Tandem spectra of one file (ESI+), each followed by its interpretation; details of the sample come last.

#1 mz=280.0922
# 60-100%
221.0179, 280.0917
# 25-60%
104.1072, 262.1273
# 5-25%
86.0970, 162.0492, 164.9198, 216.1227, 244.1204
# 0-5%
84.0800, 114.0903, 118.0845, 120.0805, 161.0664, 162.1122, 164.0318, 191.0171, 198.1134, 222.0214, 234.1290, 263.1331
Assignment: Fragments: 221.0179 C5H11NaO6P+, 104.1072 C5H14NO+. Glycero-3-phosphocholine, C[N+](C)(C)CCOP(=O)([O-])OCC(O)CO; C8H20NO6P, [M+Na]+. No standard was run. Likely class: Glycerophospholipids. Estimated probability 0.90. Eluted at 20 s.
Candidates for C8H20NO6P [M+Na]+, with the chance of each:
0.90 Glycero-3-phosphocholine, C[N+](C)(C)CCOP(=O)([O-])OCC(O)CO
0.10 not listed

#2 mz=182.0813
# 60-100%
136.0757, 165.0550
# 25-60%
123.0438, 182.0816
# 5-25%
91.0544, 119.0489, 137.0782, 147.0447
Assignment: Ion formula C9H12NO3+; adduct and structure open. Likely class: Carboxylic acids and derivatives. Estimated probability 1.00. Eluted at 33 s.

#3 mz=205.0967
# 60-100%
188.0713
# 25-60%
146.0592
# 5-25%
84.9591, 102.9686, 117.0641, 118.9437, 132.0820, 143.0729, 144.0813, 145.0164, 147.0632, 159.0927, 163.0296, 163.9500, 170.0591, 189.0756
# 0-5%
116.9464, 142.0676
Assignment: Ion C11H13N2O2+, likely [M+H]+ of C11H12N2O2; structure open. Estimated probability 0.90. Eluted at 71 s.
Candidates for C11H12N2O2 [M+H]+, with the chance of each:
0.35 Tryptophan, NC(Cc1c[nH]c2ccccc12)C(=O)O
0.04 2-(1H-indol-3-ylmethylamino)acetic acid, O=C(O)CNCc1c[nH]c2ccccc12
0.61 not listed

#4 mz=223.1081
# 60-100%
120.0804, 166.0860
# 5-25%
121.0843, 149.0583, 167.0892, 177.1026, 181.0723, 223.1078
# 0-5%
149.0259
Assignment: [M+H]+, C11H14N2O3, NCC(=O)NC(Cc1ccccc1)C(=O)O, Glycyl-L-phenylalanine [level 2]. Compound class: Carboxylic acids and derivatives. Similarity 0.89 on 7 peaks. Eluted at 124 s.

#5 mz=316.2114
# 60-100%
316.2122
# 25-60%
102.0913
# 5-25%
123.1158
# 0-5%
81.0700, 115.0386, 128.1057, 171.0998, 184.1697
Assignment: Ion C16H30NO5+, likely [M+H]+ of C16H29NO5; structure open. Likely class: Fatty Acyls. Estimated probability 0.91. Eluted at 156 s.
Candidates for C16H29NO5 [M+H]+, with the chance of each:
0.10 COC(=O)CCC(=O)OCCN1C(C)(C)CC(O)CC1(C)C
0.03 CC1(C)CC(OC(=O)CCCC(=O)O)CC(C)(C)N1CCO (in silico)
0.03 COC(=O)CCC(=O)OC1CC(C)(C)N(CCO)C(C)(C)C1 (in silico)
0.84 not listed

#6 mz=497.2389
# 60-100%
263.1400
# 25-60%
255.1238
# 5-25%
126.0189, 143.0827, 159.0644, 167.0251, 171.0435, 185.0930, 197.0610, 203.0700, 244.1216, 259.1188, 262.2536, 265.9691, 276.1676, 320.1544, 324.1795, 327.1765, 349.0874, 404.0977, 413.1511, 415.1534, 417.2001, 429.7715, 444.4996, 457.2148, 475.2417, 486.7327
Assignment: Unassigned. Eluted at 212 s.

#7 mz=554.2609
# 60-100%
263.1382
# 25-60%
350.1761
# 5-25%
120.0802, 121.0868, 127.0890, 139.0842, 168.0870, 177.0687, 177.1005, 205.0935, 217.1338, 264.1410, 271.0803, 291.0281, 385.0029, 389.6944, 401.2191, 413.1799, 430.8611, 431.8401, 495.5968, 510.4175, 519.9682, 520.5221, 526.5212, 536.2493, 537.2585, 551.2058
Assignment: Ion formula C28H36N5O7+; adduct and structure open. Estimated probability 0.93. Eluted at 221 s.

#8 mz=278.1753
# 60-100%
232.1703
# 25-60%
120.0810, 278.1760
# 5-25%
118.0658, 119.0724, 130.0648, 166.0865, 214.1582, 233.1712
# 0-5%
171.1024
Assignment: Ion C16H24NO3+, likely [M+H]+ of C16H23NO3; structure open. Likely class: Carboxylic acids and derivatives. Estimated probability 0.95. Eluted at 243 s.
Candidates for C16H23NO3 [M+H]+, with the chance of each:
0.18 CCCCCC(=O)CNC(Cc1ccccc1)C(=O)O (in silico)
0.82 not listed

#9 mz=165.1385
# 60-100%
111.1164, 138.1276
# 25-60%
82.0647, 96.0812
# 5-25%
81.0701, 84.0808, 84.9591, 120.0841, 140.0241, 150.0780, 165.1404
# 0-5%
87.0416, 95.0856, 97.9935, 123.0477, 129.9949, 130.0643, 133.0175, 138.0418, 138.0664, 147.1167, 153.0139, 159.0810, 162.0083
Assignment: Ion C10H17N2+, likely [M+H]+ of C10H16N2; structure open. Estimated probability 0.93. Eluted at 314 s.
Candidates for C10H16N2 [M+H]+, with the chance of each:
0.30 2,5-diisocyano-2,5-dimethylhexane, [C-]#[N+]C(C)(C)CCC(C)(C)[N+]#[C-]
0.15 1,8-diisocyanooctane, [C-]#[N+]CCCCCCCC[N+]#[C-]
0.11 2,2,5,5-tetramethylhexanedinitrile, CC(C)(C#N)CCC(C)(C)C#N
0.05 2,5-diisocyano-2,4-dimethylhexane, [C-]#[N+]C(C)C(C)CC(C)(C)[N+]#[C-]
0.39 not listed

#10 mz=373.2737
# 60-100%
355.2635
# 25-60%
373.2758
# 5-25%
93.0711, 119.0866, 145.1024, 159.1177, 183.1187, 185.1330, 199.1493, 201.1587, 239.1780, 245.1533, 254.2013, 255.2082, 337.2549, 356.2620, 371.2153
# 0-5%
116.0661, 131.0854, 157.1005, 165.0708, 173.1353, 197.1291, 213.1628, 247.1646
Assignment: Ion formula C24H37O3+; adduct and structure open. Likely class: Steroids and steroid derivatives. Estimated probability 1.00. Eluted at 358 s.

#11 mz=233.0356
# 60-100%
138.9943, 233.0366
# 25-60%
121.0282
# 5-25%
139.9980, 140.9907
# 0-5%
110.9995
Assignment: Ion C13H10ClO2+, likely [M+H]+ of C13H9ClO2; structure open. Likely class: Benzene and substituted derivatives. Estimated probability 0.98. Eluted at 402 s.

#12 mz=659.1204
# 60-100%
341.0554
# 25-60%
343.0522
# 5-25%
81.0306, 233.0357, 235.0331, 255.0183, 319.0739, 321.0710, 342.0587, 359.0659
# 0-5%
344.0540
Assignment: Ion formula C34H30Cl2NaO8+; adduct and structure open. Likely class: Benzene and substituted derivatives. Estimated probability 1.00. Eluted at 402 s.

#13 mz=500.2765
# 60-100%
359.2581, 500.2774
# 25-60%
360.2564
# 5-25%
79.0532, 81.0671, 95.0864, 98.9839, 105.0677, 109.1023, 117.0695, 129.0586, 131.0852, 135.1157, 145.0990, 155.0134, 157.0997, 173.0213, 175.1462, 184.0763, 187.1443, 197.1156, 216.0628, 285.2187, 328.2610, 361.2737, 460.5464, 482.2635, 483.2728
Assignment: Ion formula C25H43NO7P+; adduct and structure open. Likely class: Glycerophospholipids. Estimated probability 0.99. Eluted at 425 s.

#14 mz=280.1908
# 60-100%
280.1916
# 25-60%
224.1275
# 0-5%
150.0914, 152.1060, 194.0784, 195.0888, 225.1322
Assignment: Peaks explained: 224.1275 C12H18NO3+, 152.1060 C9H14NO+, 150.0914 C9H12NO+. Ion C16H26NO3+, likely [M+H]+ of C16H25NO3; structure open. Estimated probability 0.97. Eluted at 460 s.

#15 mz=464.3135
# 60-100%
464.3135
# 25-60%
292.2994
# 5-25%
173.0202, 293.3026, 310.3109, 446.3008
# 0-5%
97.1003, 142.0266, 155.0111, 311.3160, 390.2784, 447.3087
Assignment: Level 3: C23H46NO6P | [M+H]+ | LPE O-18:2 or isomer. The chain is known only by its carbons and double bonds. Belongs to ether lysophosphatidylethanolamine. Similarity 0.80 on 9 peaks. Eluted at 490 s.

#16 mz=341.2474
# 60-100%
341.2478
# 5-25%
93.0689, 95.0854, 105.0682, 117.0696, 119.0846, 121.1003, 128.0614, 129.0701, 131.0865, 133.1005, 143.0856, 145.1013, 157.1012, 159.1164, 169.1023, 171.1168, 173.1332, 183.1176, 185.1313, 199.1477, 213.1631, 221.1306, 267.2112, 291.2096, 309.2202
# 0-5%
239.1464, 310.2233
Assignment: Fragment formulas: 309.2202 C22H29O+, 117.0696 C9H9+. Ion formula C23H33O2+; adduct and structure open. Estimated probability 1.00. Eluted at 545 s.

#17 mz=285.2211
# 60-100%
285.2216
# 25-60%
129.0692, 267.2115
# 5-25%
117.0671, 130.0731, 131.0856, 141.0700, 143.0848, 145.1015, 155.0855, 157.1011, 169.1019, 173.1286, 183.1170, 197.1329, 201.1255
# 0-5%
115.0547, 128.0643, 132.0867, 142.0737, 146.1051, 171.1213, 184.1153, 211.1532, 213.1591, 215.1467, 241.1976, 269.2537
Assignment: Ion formula C20H29O+; adduct and structure open. Estimated probability 1.00. Eluted at 550 s.

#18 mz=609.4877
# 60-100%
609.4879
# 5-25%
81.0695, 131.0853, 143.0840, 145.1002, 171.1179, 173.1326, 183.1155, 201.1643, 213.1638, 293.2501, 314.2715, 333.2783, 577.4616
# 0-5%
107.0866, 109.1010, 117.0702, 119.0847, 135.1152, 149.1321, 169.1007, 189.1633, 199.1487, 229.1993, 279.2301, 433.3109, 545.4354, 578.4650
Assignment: Ion formula C40H65O4+; adduct and structure open. Estimated probability 0.95. Eluted at 550 s.

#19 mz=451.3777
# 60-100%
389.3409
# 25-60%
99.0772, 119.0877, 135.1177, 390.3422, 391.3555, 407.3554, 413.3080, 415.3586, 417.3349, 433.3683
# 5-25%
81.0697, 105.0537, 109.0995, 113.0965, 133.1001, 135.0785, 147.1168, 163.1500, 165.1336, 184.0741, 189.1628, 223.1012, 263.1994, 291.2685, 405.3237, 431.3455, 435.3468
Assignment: Main product ions: 433.3683 C28H49O3+, 417.3349 C27H45O3+, 391.3555 C26H47O2+, 389.3409 C26H45O2+, 291.2685 C20H35O+, 135.1177 C10H15+. Ion formula C28H51O4+; adduct and structure open. Estimated probability 0.97. Eluted at 587 s.

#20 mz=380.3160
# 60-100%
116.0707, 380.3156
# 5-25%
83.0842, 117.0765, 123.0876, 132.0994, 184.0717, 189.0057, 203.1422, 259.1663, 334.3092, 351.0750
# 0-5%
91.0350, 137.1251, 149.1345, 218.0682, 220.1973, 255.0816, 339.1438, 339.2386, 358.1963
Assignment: Ion C23H42NO3+, likely [M+H]+ of C23H41NO3; structure open. Likely class: Carboxylic acids and derivatives. Estimated probability 0.94. Eluted at 612 s.

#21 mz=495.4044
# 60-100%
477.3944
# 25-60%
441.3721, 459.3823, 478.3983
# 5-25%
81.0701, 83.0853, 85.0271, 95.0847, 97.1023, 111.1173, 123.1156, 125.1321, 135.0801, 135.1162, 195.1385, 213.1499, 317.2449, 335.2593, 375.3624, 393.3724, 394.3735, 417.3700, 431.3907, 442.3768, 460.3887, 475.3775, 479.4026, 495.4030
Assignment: Peaks explained: 477.3944 C30H53O4+, 459.3823 C30H51O3+, 441.3721 C30H49O2+, 393.3724 C26H49O2+, 375.3624 C26H47O+, 83.0853 C6H11+. Ion formula C30H55O5+; adduct and structure open. Estimated probability 0.98. Eluted at 657 s.

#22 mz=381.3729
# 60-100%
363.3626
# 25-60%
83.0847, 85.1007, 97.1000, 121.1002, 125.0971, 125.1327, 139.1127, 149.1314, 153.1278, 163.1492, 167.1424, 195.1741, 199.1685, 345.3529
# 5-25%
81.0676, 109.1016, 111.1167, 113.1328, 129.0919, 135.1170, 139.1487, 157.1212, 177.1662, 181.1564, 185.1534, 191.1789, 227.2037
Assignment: Fragment formulas: 363.3626 C25H47O+, 153.1278 C10H17O+, 85.1007 C6H13+, 83.0847 C6H11+. Ion formula C25H49O2+; adduct and structure open. Likely class: Fatty Acyls. Estimated probability 0.99. Eluted at 696 s.

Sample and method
Species: Homo sapiens
Mass spectrometer: maXis 4G
Preparation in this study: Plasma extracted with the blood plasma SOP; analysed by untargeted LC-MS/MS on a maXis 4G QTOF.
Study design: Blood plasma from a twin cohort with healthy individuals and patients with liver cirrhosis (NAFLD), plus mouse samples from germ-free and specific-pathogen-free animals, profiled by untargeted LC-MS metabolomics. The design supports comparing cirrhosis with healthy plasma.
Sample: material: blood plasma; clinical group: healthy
Project: Nobel twin study blood plasma
Keywords: blood, serum, twins, NAFLD, Cirrhosis
